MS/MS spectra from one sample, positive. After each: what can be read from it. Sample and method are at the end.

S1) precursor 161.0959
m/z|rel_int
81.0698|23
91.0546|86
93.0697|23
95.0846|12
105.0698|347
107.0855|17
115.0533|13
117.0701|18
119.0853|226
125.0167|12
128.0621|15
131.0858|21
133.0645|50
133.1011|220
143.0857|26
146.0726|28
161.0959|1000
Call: Composition C11H13O+; not identified further. RT = 621 s.
Peak assignments: 81.0698 = C6H9+; 91.0546 = C7H7+; 93.0697 = C7H9+; 105.0698 = C8H9+; 107.0855 = C8H11+; 117.0701 = C9H9+; 119.0853 = C9H11+; 131.0858 = C10H11+; 133.0645 = C9H9O+; 133.1011 = C10H13+; 143.0857 = C11H11+; 161.0959 = C11H13O+ precursor

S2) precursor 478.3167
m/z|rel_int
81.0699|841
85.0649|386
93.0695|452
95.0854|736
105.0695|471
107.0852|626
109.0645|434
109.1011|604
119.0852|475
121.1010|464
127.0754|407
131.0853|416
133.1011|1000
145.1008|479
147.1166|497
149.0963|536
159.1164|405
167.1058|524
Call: C27H44NO6+; most likely C27H40O6 as [M+NH4]+. No structure assigned. RT = 622 s.
Peak assignments: 81.0699 = C6H9+; 85.0649 = C5H9O+; 93.0695 = C7H9+; 95.0854 = C7H11+; 105.0695 = C8H9+; 107.0852 = C8H11+; 109.0645 = C7H9O+; 109.1011 = C8H13+; 119.0852 = C9H11+; 121.1010 = C9H13+; 127.0754 = C7H11O2+; 131.0853 = C10H11+; 133.1011 = C10H13+; 145.1008 = C11H13+; 147.1166 = C11H15+; 149.0963 = C10H13O+; 159.1164 = C12H15+; 167.1058 = C10H15O2+

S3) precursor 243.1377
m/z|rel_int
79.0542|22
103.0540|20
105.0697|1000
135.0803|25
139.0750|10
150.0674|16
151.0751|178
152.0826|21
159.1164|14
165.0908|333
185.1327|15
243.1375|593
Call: Composition C16H19O2+; not identified further. Class: Stilbenes. RT = 623 s.
Peak assignments: 105.0697 = C8H9+; 151.0751 = C9H11O2+; 165.0908 = C10H13O2+; 243.1375 = C16H19O2+ precursor

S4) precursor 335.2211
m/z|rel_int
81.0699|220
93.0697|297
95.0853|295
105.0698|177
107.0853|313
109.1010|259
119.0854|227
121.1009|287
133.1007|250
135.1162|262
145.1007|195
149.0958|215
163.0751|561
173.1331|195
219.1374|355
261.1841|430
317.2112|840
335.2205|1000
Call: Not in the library, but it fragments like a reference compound (CC1=C(CCC(C)CC(=O)O)C2(C)CCCC(C)(C)C2C(=O)C1) offset by +13.9793 = +O -H2. Likely C20H30O4, observed as [M+H]+. The scaffold is a hypothesis. RT = 624 s.
Peak assignments: 81.0699 = C6H9+; 93.0697 = C7H9+; 95.0853 = C7H11+; 105.0698 = C8H9+; 107.0853 = C8H11+; 109.1010 = C8H13+; 119.0854 = C9H11+; 121.1009 = C9H13+; 133.1007 = C10H13+; 135.1162 = C10H15+; 145.1007 = C11H13+; 149.0958 = C10H13O+; 163.0751 = C10H11O2+; 173.1331 = C13H17+; 317.2112 = C20H29O3+; 335.2205 = C20H31O4+ precursor

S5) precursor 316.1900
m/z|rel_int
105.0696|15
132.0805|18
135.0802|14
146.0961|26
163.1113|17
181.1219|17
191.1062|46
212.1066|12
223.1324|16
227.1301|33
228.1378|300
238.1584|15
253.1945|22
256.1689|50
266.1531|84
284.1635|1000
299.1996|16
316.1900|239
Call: C19H26NO3+; most likely C19H25NO3 as [M+H]+. No structure assigned. RT = 625 s.
Peak assignments: 191.1062 = C12H15O2+; 228.1378 = C15H18NO+; 256.1689 = C17H22NO+; 266.1531 = C18H20NO+; 284.1635 = C18H22NO2+; 316.1900 = C19H26NO3+ precursor

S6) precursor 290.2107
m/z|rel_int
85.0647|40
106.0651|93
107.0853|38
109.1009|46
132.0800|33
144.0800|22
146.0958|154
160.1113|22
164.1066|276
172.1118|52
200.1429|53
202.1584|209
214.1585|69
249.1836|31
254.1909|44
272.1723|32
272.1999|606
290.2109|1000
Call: C18H28NO2+; most likely C18H27NO2 as [M+H]+. No structure assigned. RT = 626 s.
Peak assignments: 85.0647 = C5H9O+; 106.0651 = C7H8N+; 107.0853 = C8H11+; 109.1009 = C8H13+; 132.0800 = C9H10N+; 146.0958 = C10H12N+; 164.1066 = C10H14NO+; 172.1118 = C12H14N+; 200.1429 = C14H18N+; 202.1584 = C14H20N+; 214.1585 = C15H20N+; 249.1836 = C16H25O2+; 254.1909 = C18H24N+; 272.1999 = C18H26NO+; 290.2109 = C18H28NO2+ precursor

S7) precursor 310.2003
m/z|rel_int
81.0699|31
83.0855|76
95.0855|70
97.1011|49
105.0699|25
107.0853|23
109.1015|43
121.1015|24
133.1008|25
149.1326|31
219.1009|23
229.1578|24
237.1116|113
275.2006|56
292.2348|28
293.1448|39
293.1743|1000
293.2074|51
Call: C17H28NO4+; most likely C17H24O4 as [M+NH4]+. No structure assigned. RT = 626 s.
Peak assignments: 83.0855 = C6H11+; 95.0855 = C7H11+; 97.1011 = C7H13+; 109.1015 = C8H13+; 237.1116 = C13H17O4+; 293.1743 = C17H25O4+

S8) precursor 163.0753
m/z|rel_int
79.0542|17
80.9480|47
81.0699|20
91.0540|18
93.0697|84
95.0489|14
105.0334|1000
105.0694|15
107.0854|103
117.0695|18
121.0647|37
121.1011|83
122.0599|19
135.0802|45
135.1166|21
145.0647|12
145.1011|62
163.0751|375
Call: Composition C10H11O2+; not identified further. RT = 627 s.
Peak assignments: 93.0697 = C7H9+; 105.0334 = C7H5O+; 107.0854 = C8H11+; 135.0802 = C9H11O+; 163.0751 = C10H11O2+ precursor

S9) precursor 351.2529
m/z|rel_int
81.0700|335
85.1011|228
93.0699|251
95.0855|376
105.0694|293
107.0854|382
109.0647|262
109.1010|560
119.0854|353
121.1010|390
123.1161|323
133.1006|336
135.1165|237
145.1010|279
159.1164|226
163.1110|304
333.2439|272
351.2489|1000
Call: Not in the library, but it fragments like 6-Oxocativic acid (CC1=CC(=O)C2C(C)(C)CCCC2(C)C1CCC(C)CC(=O)O) offset by +30.0106 = +CH2O. Ion C21H35O4+, neutral C21H34O4. The link is tentative. RT = 628 s.
Peak assignments: 81.0700 = C6H9+; 93.0699 = C7H9+; 95.0855 = C7H11+; 105.0694 = C8H9+; 107.0854 = C8H11+; 109.0647 = C7H9O+; 109.1010 = C8H13+; 119.0854 = C9H11+; 121.1010 = C9H13+; 123.1161 = C9H15+; 133.1006 = C10H13+; 135.1165 = C10H15+; 145.1010 = C11H13+; 159.1164 = C12H15+; 163.1110 = C11H15O+; 351.2489 = C21H35O4+ precursor

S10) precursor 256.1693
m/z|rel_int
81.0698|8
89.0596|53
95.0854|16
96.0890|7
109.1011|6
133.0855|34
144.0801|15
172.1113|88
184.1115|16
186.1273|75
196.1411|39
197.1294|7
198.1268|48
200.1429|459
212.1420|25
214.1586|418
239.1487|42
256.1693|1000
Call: Composition C17H22NO+; not identified further. RT = 630 s.
Peak assignments: 172.1113 = C12H14N+; 186.1273 = C13H16N+; 198.1268 = C14H16N+; 200.1429 = C14H18N+; 212.1420 = C15H18N+; 214.1586 = C15H20N+; 256.1693 = C17H22NO+ precursor

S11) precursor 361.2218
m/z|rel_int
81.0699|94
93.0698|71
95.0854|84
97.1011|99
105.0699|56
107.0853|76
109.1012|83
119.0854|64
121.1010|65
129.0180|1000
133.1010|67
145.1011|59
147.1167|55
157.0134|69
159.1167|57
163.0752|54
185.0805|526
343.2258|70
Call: [M+H]+ of C18H32O7: Tributyl citrate, CCCCOC(=O)CC(O)(CC(=O)OCCCC)C(=O)OCCCC, or an isomer much like it. Class: Carboxylic acids and derivatives. RT = 632 s.
Peak assignments: 81.0699 = C6H9+; 93.0698 = C7H9+; 95.0854 = C7H11+; 97.1011 = C7H13+; 105.0699 = C8H9+; 107.0853 = C8H11+; 109.1012 = C8H13+; 119.0854 = C9H11+; 121.1010 = C9H13+; 129.0180 = C5H5O4+; 133.1010 = C10H13+; 145.1011 = C11H13+; 147.1167 = C11H15+; 157.0134 = C6H5O5+; 159.1167 = C12H15+; 163.0752 = C10H11O2+; 185.0805 = C9H13O4+
Structure candidates for C18H32O7 [M+H]+, most likely first: 0.28 Tributyl citrate, CCCCOC(=O)CC(O)(CC(=O)OCCCC)C(=O)OCCCC; 0.04 tris(2-methylpropyl) 2-hydroxypropane-1,2,3-tricarboxylate, CC(C)COC(=O)CC(O)(CC(=O)OCC(C)C)C(=O)OCC(C)C; 0.68 none of these

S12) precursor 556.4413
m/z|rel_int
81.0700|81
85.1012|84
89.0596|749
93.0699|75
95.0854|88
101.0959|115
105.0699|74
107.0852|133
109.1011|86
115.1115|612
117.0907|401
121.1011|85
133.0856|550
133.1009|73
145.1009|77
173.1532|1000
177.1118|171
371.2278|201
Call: C28H62NO9+; most likely C28H58O9 as [M+NH4]+. No structure assigned. Class: Organooxygen compounds. RT = 633 s.
Peak assignments: 81.0700 = C6H9+; 85.1012 = C6H13+; 89.0596 = C4H9O2+; 93.0699 = C7H9+; 95.0854 = C7H11+; 101.0959 = C6H13O+; 105.0699 = C8H9+; 107.0852 = C8H11+; 109.1011 = C8H13+; 115.1115 = C7H15O+; 117.0907 = C6H13O2+; 121.1011 = C9H13+; 133.0856 = C6H13O3+; 133.1009 = C10H13+; 145.1009 = C11H13+; 173.1532 = C10H21O2+; 177.1118 = C8H17O4+; 371.2278 = C16H35O9+

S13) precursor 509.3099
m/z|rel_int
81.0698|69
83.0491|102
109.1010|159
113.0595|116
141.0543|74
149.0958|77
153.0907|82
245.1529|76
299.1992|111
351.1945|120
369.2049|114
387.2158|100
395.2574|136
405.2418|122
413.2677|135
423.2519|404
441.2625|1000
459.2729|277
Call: C28H45O8+; most likely C28H44O8 as [M+H]+. No structure assigned. RT = 635 s.
Peak assignments: 81.0698 = C6H9+; 83.0491 = C5H7O+; 109.1010 = C8H13+; 113.0595 = C6H9O2+; 141.0543 = C7H9O3+; 149.0958 = C10H13O+; 153.0907 = C9H13O2+; 245.1529 = C16H21O2+; 299.1992 = C20H27O2+; 395.2574 = C26H35O3+; 405.2418 = C27H33O3+; 413.2677 = C26H37O4+; 423.2519 = C27H35O4+; 441.2625 = C27H37O5+; 459.2729 = C27H39O6+

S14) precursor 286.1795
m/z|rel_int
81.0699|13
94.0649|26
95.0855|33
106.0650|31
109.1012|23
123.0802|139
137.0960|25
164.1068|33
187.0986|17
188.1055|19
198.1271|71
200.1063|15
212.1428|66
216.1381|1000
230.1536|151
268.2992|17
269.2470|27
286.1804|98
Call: Tentative composition C18H24NO2+. RT = 638 s.
Peak assignments: 123.0802 = C8H11O+; 198.1271 = C14H16N+; 212.1428 = C15H18N+; 216.1381 = C14H18NO+; 230.1536 = C15H20NO+; 286.1804 = C18H24NO2+ precursor

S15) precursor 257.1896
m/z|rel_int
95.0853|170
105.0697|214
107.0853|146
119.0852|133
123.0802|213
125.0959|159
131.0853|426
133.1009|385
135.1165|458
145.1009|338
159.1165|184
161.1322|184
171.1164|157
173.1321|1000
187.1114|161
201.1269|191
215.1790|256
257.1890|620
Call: Composition C18H25O+; not identified further. RT = 640 s.
Peak assignments: 95.0853 = C7H11+; 105.0697 = C8H9+; 107.0853 = C8H11+; 119.0852 = C9H11+; 123.0802 = C8H11O+; 125.0959 = C8H13O+; 131.0853 = C10H11+; 133.1009 = C10H13+; 135.1165 = C10H15+; 145.1009 = C11H13+; 159.1165 = C12H15+; 161.1322 = C12H17+; 171.1164 = C13H15+; 173.1321 = C13H17+; 187.1114 = C13H15O+; 201.1269 = C14H17O+; 215.1790 = C16H23+; 257.1890 = C18H25O+ precursor

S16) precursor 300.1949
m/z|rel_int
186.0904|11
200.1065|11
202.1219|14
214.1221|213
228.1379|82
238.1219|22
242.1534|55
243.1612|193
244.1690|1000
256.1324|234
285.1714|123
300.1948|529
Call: C19H26NO2+; most likely C19H25NO2 as [M+H]+. No structure assigned. RT = 641 s.
Peak assignments: 214.1221 = C14H16NO+; 228.1379 = C15H18NO+; 242.1534 = C16H20NO+; 243.1612 = C16H21NO+•; 244.1690 = C16H22NO+; 256.1324 = C16H18NO2+; 285.1714 = C18H23NO2+•; 300.1948 = C19H26NO2+ precursor

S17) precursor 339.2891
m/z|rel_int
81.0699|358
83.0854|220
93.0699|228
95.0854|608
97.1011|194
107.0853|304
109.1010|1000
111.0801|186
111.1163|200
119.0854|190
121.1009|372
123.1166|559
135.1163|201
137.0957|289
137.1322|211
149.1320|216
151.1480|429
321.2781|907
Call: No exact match. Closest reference: FA 20:2 ([M+H]+ 309.2788), shifted by +30.0106 (+CH2O). Likely C21H38O3, observed as [M+H]+. The link is tentative. RT = 645 s.
Peak assignments: 81.0699 = C6H9+; 83.0854 = C6H11+; 93.0699 = C7H9+; 95.0854 = C7H11+; 97.1011 = C7H13+; 107.0853 = C8H11+; 109.1010 = C8H13+; 111.0801 = C7H11O+; 111.1163 = C8H15+; 119.0854 = C9H11+; 121.1009 = C9H13+; 123.1166 = C9H15+; 135.1163 = C10H15+; 137.0957 = C9H13O+; 137.1322 = C10H17+; 149.1320 = C11H17+; 151.1480 = C11H19+; 321.2781 = C21H37O2+

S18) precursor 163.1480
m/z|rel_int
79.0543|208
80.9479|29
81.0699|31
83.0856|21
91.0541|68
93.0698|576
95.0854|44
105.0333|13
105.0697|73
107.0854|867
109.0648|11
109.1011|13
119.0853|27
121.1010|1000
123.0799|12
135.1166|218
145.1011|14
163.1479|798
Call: Composition C12H19+; not identified further. RT = 650 s.
Peak assignments: 79.0543 = C6H7+; 91.0541 = C7H7+; 93.0698 = C7H9+; 95.0854 = C7H11+; 105.0697 = C8H9+; 107.0854 = C8H11+; 121.1010 = C9H13+; 135.1166 = C10H15+; 163.1479 = C12H19+ precursor

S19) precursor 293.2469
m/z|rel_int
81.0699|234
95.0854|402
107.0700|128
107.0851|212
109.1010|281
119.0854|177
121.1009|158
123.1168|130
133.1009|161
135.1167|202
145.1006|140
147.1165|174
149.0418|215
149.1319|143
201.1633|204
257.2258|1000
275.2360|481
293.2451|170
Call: C19H33O2+; most likely C19H32O2 as [M+H]+. No structure assigned. RT = 650 s.
Peak assignments: 81.0699 = C6H9+; 95.0854 = C7H11+; 107.0851 = C8H11+; 109.1010 = C8H13+; 119.0854 = C9H11+; 121.1009 = C9H13+; 123.1168 = C9H15+; 133.1009 = C10H13+; 135.1167 = C10H15+; 145.1006 = C11H13+; 147.1165 = C11H15+; 149.1319 = C11H17+; 257.2258 = C19H29+; 275.2360 = C19H31O+; 293.2451 = C19H33O2+ precursor

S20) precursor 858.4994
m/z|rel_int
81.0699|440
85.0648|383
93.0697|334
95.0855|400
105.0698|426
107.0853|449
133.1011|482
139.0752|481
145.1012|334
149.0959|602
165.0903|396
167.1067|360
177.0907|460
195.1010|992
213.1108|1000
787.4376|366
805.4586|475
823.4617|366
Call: Composition C47H72NO13+; not identified further. RT = 657 s.
Peak assignments: 81.0699 = C6H9+; 85.0648 = C5H9O+; 93.0697 = C7H9+; 95.0855 = C7H11+; 105.0698 = C8H9+; 107.0853 = C8H11+; 133.1011 = C10H13+; 139.0752 = C8H11O2+; 145.1012 = C11H13+; 149.0959 = C10H13O+; 165.0903 = C10H13O2+; 167.1067 = C10H15O2+; 177.0907 = C11H13O2+; 195.1010 = C11H15O3+; 213.1108 = C11H17O4+; 787.4376 = C47H63O10+; 805.4586 = C43H67NO13+•; 823.4617 = C47H67O12+

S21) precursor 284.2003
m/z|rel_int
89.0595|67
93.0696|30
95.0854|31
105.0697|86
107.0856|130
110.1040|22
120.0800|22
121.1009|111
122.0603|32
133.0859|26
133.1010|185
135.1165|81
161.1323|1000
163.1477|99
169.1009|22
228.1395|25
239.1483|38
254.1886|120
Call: Composition C19H26NO+; not identified further. RT = 659 s.
Peak assignments: 105.0697 = C8H9+; 107.0856 = C8H11+; 121.1009 = C9H13+; 133.1010 = C10H13+; 135.1165 = C10H15+; 161.1323 = C12H17+; 163.1477 = C12H19+; 254.1886 = C18H24N+

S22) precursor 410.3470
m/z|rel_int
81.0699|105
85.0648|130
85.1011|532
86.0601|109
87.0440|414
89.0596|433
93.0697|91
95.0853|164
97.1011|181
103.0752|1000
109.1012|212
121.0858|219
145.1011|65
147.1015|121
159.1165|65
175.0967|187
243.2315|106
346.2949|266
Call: Composition C21H48NO6+; not identified further. RT = 666 s.
Peak assignments: 81.0699 = C6H9+; 85.0648 = C5H9O+; 85.1011 = C6H13+; 87.0440 = C4H7O2+; 93.0697 = C7H9+; 95.0853 = C7H11+; 97.1011 = C7H13+; 103.0752 = C5H11O2+; 109.1012 = C8H13+; 121.0858 = C5H13O3+; 145.1011 = C11H13+; 147.1015 = C7H15O3+; 159.1165 = C12H15+; 175.0967 = C8H15O4+; 346.2949 = C19H40NO4+

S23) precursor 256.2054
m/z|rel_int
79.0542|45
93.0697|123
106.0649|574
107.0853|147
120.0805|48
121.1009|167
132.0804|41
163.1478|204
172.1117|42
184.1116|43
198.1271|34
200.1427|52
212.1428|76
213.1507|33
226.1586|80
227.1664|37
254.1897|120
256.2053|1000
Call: Composition C18H26N+; not identified further. RT = 668 s.
Peak assignments: 79.0542 = C6H7+; 93.0697 = C7H9+; 106.0649 = C7H8N+; 107.0853 = C8H11+; 120.0805 = C8H10N+; 121.1009 = C9H13+; 132.0804 = C9H10N+; 163.1478 = C12H19+; 172.1117 = C12H14N+; 184.1116 = C13H14N+; 198.1271 = C14H16N+; 200.1427 = C14H18N+; 212.1428 = C15H18N+; 226.1586 = C16H20N+; 256.2053 = C18H26N+ precursor

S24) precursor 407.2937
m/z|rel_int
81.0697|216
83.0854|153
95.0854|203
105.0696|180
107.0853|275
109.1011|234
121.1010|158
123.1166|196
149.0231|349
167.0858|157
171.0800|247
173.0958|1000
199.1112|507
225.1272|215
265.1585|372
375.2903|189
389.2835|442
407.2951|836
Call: Composition C28H39O2+; not identified further. RT = 670 s.
Peak assignments: 81.0697 = C6H9+; 83.0854 = C6H11+; 95.0854 = C7H11+; 105.0696 = C8H9+; 107.0853 = C8H11+; 109.1011 = C8H13+; 121.1010 = C9H13+; 123.1166 = C9H15+; 167.0858 = C13H11+; 171.0800 = C12H11O+; 173.0958 = C12H13O+; 199.1112 = C14H15O+; 225.1272 = C16H17O+; 265.1585 = C19H21O+; 389.2835 = C28H37O+; 407.2951 = C28H39O2+ precursor

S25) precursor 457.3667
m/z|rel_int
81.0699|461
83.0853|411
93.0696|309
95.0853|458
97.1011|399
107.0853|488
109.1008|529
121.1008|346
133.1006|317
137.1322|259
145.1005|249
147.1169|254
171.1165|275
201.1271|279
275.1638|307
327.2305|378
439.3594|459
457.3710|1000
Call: No annotation. RT = 683 s

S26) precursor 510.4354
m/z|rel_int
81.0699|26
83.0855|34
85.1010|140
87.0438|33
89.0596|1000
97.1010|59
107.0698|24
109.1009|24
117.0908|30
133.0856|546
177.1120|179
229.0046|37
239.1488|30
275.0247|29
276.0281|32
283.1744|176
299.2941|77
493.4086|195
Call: C27H60NO7+; most likely C27H56O7 as [M+NH4]+. No structure assigned. Class: Organooxygen compounds. RT = 693 s.
Peak assignments: 85.1010 = C6H13+; 97.1010 = C7H13+; 283.1744 = C12H27O7+; 493.4086 = C27H57O7+
Structure candidates for C27H56O7 [M+NH4]+, most likely first: 0.50 CCCCCCCCCCCCCCCOCCOCCOCCOCCOCCOCCO; 0.50 none of these

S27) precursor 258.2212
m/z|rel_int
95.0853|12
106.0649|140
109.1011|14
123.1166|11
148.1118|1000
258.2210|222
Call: Composition C18H28N+; not identified further. RT = 698 s.
Peak assignments: 106.0649 = C7H8N+; 148.1118 = C10H14N+; 258.2210 = C18H28N+ precursor

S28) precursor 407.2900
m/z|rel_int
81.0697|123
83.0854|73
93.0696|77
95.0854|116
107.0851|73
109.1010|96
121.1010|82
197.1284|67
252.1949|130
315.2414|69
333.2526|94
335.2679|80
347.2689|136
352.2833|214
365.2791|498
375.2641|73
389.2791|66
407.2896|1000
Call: Composition C23H39N2O4+; not identified further. RT = 701 s.
Peak assignments: 81.0697 = C6H9+; 83.0854 = C6H11+; 93.0696 = C7H9+; 95.0854 = C7H11+; 107.0851 = C8H11+; 109.1010 = C8H13+; 121.1010 = C9H13+; 197.1284 = C10H17N2O2+; 252.1949 = C15H26NO2+; 315.2414 = C20H31N2O+; 333.2526 = C20H33N2O2+; 335.2679 = C20H35N2O2+; 347.2689 = C21H35N2O2+; 352.2833 = C21H38NO3+; 365.2791 = C21H37N2O3+; 375.2641 = C22H35N2O3+; 389.2791 = C23H37N2O3+; 407.2896 = C23H39N2O4+ precursor

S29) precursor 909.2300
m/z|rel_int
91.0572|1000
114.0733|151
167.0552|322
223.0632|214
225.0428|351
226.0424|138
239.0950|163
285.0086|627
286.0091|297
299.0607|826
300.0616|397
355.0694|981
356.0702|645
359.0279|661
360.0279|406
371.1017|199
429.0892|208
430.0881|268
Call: No annotation. RT = 705 s
